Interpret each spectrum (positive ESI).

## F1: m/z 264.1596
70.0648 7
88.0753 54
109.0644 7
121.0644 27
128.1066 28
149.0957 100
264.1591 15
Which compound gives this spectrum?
Composition C15H22NO3+; not identified further. Likely class: Organooxygen compounds. RT = 688 s CE 35.
Peaks: 70.0648 C4H8N+ (loss of C11H14O3) | 88.0753 C4H10NO+ (loss of C11H12O2) | 109.0644 C7H9O+ (loss of C8H13NO2) | 121.0644 C8H9O+ (loss of C7H13NO2) | 128.1066 C7H14NO+ (loss of C8H8O2) | 149.0957 C10H13O+ (loss of C5H9NO2) | 264.1591 C15H22NO3+ precursor

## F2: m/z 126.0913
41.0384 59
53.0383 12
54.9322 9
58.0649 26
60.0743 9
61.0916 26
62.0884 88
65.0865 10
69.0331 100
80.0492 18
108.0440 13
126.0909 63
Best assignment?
Composition C7H12NO+; not identified further. RT = 688 s CE 35.
Structure candidates for C7H13NO2 [M+H-H2O]+, most likely first: N-(2-Hydroxypropyl)methacrylamide, C=C(C)C(=O)NCC(C)O: 0.27 | something else: 0.73
Peaks: 41.0384 C3H5+ (loss of C4H7NO) | 53.0383 C4H5+ (loss of C3H7NO) | 58.0649 C3H8N+ (loss of C4H4O) | 69.0331 C4H5O+ (loss of C3H7N) | 80.0492 C5H6N+ (loss of C2H6O) | 126.0909 C7H12NO+ precursor

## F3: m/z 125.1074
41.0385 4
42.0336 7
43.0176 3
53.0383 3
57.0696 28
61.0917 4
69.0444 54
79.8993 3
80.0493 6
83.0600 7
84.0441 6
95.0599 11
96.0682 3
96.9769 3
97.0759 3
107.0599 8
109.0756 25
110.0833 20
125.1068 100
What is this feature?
Composition C7H13N2+; not identified further. RT = 689 s CE 35.
Peaks: 41.0385 C3H5+ (loss of C4H8N2) | 42.0336 C2H4N+ (loss of C5H9N) | 53.0383 C4H5+ (loss of C3H8N2) | 57.0696 C4H9+ (loss of C3H4N2) | 69.0444 C3H5N2+ (loss of C4H8) | 80.0493 C5H6N+ (loss of C2H7N) | 83.0600 C4H7N2+ (loss of C3H6) | 95.0599 C5H7N2+ (loss of C2H6) | 97.0759 C5H9N2+ (loss of C2H4) | 109.0756 C6H9N2+ (loss of CH4) | 125.1068 C7H13N2+ precursor

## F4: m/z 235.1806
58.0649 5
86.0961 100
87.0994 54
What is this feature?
Ion C14H23N2O+, likely [M+H]+ of C14H22N2O; structure open. Likely class: Benzene and substituted derivatives. RT = 692 s CE 35.
Peaks: 58.0649 C3H8N+ (loss of C11H15NO) | 86.0961 C5H12N+ (loss of C9H11NO)

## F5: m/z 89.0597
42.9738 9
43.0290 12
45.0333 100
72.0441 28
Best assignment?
Composition C4H9O2+; not identified further. Possibly formed in the source. RT = 693 s CE 35.
Peaks: 45.0333 C2H5O+ (loss of C2H4O)

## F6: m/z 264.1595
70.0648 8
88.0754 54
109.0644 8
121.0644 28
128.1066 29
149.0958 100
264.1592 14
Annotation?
Composition C15H22NO3+; not identified further. RT = 693 s CE 35.
Peaks: 70.0648 C4H8N+ (loss of C11H14O3) | 88.0754 C4H10NO+ (loss of C11H12O2) | 109.0644 C7H9O+ (loss of C8H13NO2) | 121.0644 C8H9O+ (loss of C7H13NO2) | 128.1066 C7H14NO+ (loss of C8H8O2) | 149.0958 C10H13O+ (loss of C5H9NO2) | 264.1592 C15H22NO3+ precursor

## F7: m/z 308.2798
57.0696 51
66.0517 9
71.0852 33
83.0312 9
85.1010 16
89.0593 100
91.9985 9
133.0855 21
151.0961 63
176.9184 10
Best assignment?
Ion C16H38NO4+, likely [M+NH4]+ of C16H34O4; structure open. RT = 694 s CE 35.
Structure candidates for C16H34O4 [M+NH4]+, most likely first: 2-[2-(2-decoxyethoxy)ethoxy]ethanol, CCCCCCCCCCOCCOCCOCCO: 0.49 | 2-[2-[2-(8-methylnonoxy)ethoxy]ethoxy]ethanol, CC(C)CCCCCCCOCCOCCOCCO: 0.14 | 2-[2-[2-(3-methylnonoxy)ethoxy]ethoxy]ethanol, CCCCCCC(C)CCOCCOCCOCCO: 0.06 | 2-[2-[2-(7-methylnonoxy)ethoxy]ethoxy]ethanol, CCC(C)CCCCCCOCCOCCOCCO: 0.04 | something else: 0.27
Peaks: 57.0696 C4H9+ | 71.0852 C5H11+ | 85.1010 C6H13+ | 151.0961 C6H15O4+ (loss of C10H23N)

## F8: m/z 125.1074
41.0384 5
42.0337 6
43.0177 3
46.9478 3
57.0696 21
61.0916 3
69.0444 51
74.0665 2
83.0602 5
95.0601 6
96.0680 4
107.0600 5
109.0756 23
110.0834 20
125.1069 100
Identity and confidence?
Composition C7H13N2+; not identified further. RT = 694 s CE 35.
Peaks: 41.0384 C3H5+ (loss of C4H8N2) | 42.0337 C2H4N+ (loss of C5H9N) | 57.0696 C4H9+ (loss of C3H4N2) | 69.0444 C3H5N2+ (loss of C4H8) | 83.0602 C4H7N2+ (loss of C3H6) | 95.0601 C5H7N2+ (loss of C2H6) | 109.0756 C6H9N2+ (loss of CH4) | 125.1069 C7H13N2+ precursor

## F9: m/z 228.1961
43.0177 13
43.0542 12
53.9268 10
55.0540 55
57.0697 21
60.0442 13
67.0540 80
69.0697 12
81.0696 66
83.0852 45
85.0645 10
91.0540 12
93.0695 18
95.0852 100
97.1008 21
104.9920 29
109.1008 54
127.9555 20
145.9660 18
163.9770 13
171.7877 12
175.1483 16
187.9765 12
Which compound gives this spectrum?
Composition C13H26NO2+; not identified further. RT = 696 s CE 35.
Structure candidates for C13H25NO2 [M+H]+, most likely first: 13-aminotridec-8-enoic acid, NCCCCC=CCCCCCCC(=O)O: 0.17 | 12-oxotridecanamide, CC(=O)CCCCCCCCCCC(N)=O: 0.17 | something else: 0.66
Peaks: 43.0177 C2H3O+ (loss of C11H23NO) | 43.0542 C3H7+ (loss of C10H19NO2) | 55.0540 C4H7+ (loss of C9H19NO2) | 57.0697 C4H9+ (loss of C9H17NO2) | 60.0442 C2H6NO+ (loss of C11H20O) | 67.0540 C5H7+ (loss of C8H19NO2) | 69.0697 C5H9+ (loss of C8H17NO2) | 81.0696 C6H9+ (loss of C7H17NO2) | 83.0852 C6H11+ (loss of C7H15NO2) | 85.0645 C5H9O+ (loss of C8H17NO) | 91.0540 C7H7+ (loss of C6H19NO2) | 93.0695 C7H9+ (loss of C6H17NO2) | 95.0852 C7H11+ (loss of C6H15NO2) | 97.1008 C7H13+ (loss of C6H13NO2) | 109.1008 C8H13+ (loss of C5H13NO2) | 175.1483 C13H19+ (loss of 2 H2O + NH3)

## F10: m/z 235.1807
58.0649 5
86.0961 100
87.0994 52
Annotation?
Ion C14H23N2O+, likely [M+H]+ of C14H22N2O; structure open. Likely class: Benzene and substituted derivatives. RT = 697 s CE 35.
Peaks: 58.0649 C3H8N+ (loss of C11H15NO) | 86.0961 C5H12N+ (loss of C9H11NO)

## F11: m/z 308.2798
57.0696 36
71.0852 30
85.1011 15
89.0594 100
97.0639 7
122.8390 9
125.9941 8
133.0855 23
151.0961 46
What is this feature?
Ion C16H38NO4+, likely [M+NH4]+ of C16H34O4; structure open. Likely class: Organooxygen compounds. RT = 699 s CE 35.
Structure candidates for C16H34O4 [M+NH4]+, most likely first: 2-[2-(2-decoxyethoxy)ethoxy]ethanol, CCCCCCCCCCOCCOCCOCCO: 0.49 | 2-[2-[2-(8-methylnonoxy)ethoxy]ethoxy]ethanol, CC(C)CCCCCCCOCCOCCOCCO: 0.14 | 2-[2-[2-(3-methylnonoxy)ethoxy]ethoxy]ethanol, CCCCCCC(C)CCOCCOCCOCCO: 0.06 | 2-[2-[2-(7-methylnonoxy)ethoxy]ethoxy]ethanol, CCC(C)CCCCCCOCCOCCOCCO: 0.04 | something else: 0.27
Peaks: 57.0696 C4H9+ | 71.0852 C5H11+ | 85.1011 C6H13+ | 97.0639 C6H9O+ | 151.0961 C6H15O4+ (loss of C10H23N)

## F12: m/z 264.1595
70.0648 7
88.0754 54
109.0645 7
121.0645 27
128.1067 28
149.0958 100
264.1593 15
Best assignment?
Ion C15H22NO3+, likely [M+H]+ of C15H21NO3; structure open. Likely class: Organooxygen compounds. RT = 699 s CE 35.
Structure candidates for C15H21NO3 [M+H]+, most likely first: 1-(4-methoxyphenyl)-2-methyl-2-morpholin-4-ylpropan-1-one, COc1ccc(C(=O)C(C)(C)N2CCOCC2)cc1: 0.49 | 1-(3-methoxyphenyl)-2-methyl-2-morpholin-4-ylpropan-1-one, COc1cccc(C(=O)C(C)(C)N2CCOCC2)c1: 0.26 | something else: 0.25
Peaks: 70.0648 C4H8N+ (loss of C11H14O3) | 88.0754 C4H10NO+ (loss of C11H12O2) | 109.0645 C7H9O+ (loss of C8H13NO2) | 121.0645 C8H9O+ (loss of C7H13NO2) | 128.1067 C7H14NO+ (loss of C8H8O2) | 149.0958 C10H13O+ (loss of C5H9NO2) | 264.1593 C15H22NO3+ precursor

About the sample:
Organism or sample type: Homo sapiens
Acquired on: Thermo Orbitrap Fusion Lumos Tribrid
Clinical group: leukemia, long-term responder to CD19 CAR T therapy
Time: day 28 after CAR T infusion
Material: bone marrow serum
Method: HILIC positive
Treatment: CD19 CAR T cell therapy
Run details: sample source: Bone marrow serum
Dataset: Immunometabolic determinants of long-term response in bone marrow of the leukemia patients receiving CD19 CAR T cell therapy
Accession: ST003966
